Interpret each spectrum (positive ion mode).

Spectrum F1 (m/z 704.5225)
strong (>30%): 563.5146 [C33H72O4P+]
medium (5-30%): 81.0710 83.0867 95.0868 109.1027
weak (<5%): 294.2850
Assignment: Composition C38H75NO8P+; not identified further. tR 480 s.

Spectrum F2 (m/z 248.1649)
strong (>30%): 107.0491 [C7H7O+]
medium (5-30%): 55.0542 [C4H7+] 100.1120 [C6H14N+] 112.1122 [C7H14N+] 124.1121 [C8H14N+] 149.0600 [C9H9O2+ loss of C6H13N] 248.1651 [precursor]
weak (<5%): 120.1419 133.0643 [C9H9O+] 142.1232 [C8H16NO+]
Assignment: C15H22NO2+; most likely C15H21NO2 as [M+H]+. No structure assigned. tR 472 s.

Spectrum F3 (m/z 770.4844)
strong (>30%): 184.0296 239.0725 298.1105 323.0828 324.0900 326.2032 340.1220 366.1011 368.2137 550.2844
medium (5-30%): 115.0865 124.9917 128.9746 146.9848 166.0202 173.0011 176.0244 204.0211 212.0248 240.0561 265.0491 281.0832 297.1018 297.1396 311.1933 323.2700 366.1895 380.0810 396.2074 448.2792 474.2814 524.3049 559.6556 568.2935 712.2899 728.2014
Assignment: Unknown. tR 489 s.

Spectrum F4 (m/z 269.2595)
strong (>30%): 58.0649 [C3H8N+] 70.0649 [C4H8N+] 240.2325 [C15H30NO+ loss of CH3N]
medium (5-30%): 57.0697 [C4H9+] 88.0754 [C4H10NO+] 95.0852 [C7H11+]
Assignment: Composition C16H33N2O+; not identified further. tR 470 s.

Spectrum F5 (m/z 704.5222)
strong (>30%): 563.5148 [C33H72O4P+]
medium (5-30%): 81.0710 83.0866 95.0868 109.1028
weak (<5%): 97.1026 135.1189 294.2851
Assignment: Composition C38H75NO8P+; not identified further. tR 487 s.

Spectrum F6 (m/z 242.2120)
strong (>30%): 55.0541 [C4H7+] 67.0540 [C5H7+] 81.0696 [C6H9+] 95.0853 [C7H11+] 196.2061 [C13H26N+ loss of CH2O2]
medium (5-30%): 56.0494 [C3H6N+] 57.0698 [C4H9+] 69.0697 [C5H9+] 70.0649 [C4H8N+] 74.0235 [C2H4NO2+] 83.0853 [C6H11+] 84.0806 [C5H10N+] 97.1010 [C7H13+] 109.1010 [C8H13+] 123.1168 [C9H15+] 242.2126 [precursor]
weak (<5%): 79.0540 [C6H7+]
Assignment: C14H28NO2+; most likely C14H27NO2 as [M+H]+. No structure assigned. tR 470 s.

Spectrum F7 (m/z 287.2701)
strong (>30%): 70.0648 [C4H8N+] 240.2325 [C15H30NO+ loss of CH5NO]
medium (5-30%): 57.0697 [C4H9+] 58.0649 [C3H8N+] 88.0754 [C4H10NO+] 98.0597 [C5H8NO+] 269.2591 [C16H33N2O+ loss of H2O]
Assignment: C16H35N2O2+; most likely C16H34N2O2 as [M+H]+. No structure assigned. tR 468 s.

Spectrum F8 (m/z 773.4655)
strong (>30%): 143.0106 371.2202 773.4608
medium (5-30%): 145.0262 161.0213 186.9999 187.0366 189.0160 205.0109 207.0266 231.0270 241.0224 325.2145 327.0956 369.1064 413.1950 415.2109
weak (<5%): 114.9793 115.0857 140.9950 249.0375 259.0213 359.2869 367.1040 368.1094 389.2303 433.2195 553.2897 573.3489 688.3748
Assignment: Not annotated. tR 486 s.

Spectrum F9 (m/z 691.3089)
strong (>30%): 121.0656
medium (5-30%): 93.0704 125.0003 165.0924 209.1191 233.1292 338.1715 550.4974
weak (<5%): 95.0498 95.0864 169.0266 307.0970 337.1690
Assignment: Unassigned. tR 479 s.

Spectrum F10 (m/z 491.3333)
strong (>30%): 70.0651 [C4H8N+] 96.0443 [C5H6NO+] 114.0549 [C5H8NO2+] 115.0865 [C5H11N2O+] 116.0706 [C5H10NO2+] 211.1079 [C10H15N2O3+] 437.3010 [C24H41N2O5+ loss of 3 H2O]
medium (5-30%): 148.0757 [C9H10NO+] 150.0914 [C9H12NO+] 158.0813 [C7H12NO3+] 165.1024 [C9H13N2O+] 166.0864 [C9H12NO2+] 193.0973 [C10H13N2O2+] 194.0813 [C10H12NO3+] 229.1185 [C10H17N2O4+] 237.0873 [C11H13N2O4+] 323.2695 [C19H35N2O2+] 324.2536 [C19H34NO3+] 341.2799 [C19H37N2O3+] 342.2639 [C19H36NO4+] 391.2961 [C23H39N2O3+] 419.2909 [C24H39N2O4+ loss of H8O4] 455.3115 [C24H43N2O6+ loss of 2 H2O] 491.3319 [precursor]
weak (<5%): 81.0335 [C5H5O+] 184.0970 [C9H14NO3+] 359.2907 [C19H39N2O4+]
Assignment: C24H47N2O8+; most likely C24H46N2O8 as [M+H]+. No structure assigned. tR 479 s.

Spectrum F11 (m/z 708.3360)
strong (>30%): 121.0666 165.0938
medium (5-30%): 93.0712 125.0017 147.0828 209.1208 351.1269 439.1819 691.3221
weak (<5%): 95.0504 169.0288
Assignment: No confident match or formula. tR 484 s.

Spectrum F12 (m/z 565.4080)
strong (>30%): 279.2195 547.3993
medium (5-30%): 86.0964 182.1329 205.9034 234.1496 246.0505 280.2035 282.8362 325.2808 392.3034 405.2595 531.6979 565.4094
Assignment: No annotation. tR 471 s.

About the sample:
Sample origin: Burkholderia
MS platform: Orbitrap ID-X
Extract: butanol
Medium: M20
Method: Orbitrap ID-X LC-MS/MS
Data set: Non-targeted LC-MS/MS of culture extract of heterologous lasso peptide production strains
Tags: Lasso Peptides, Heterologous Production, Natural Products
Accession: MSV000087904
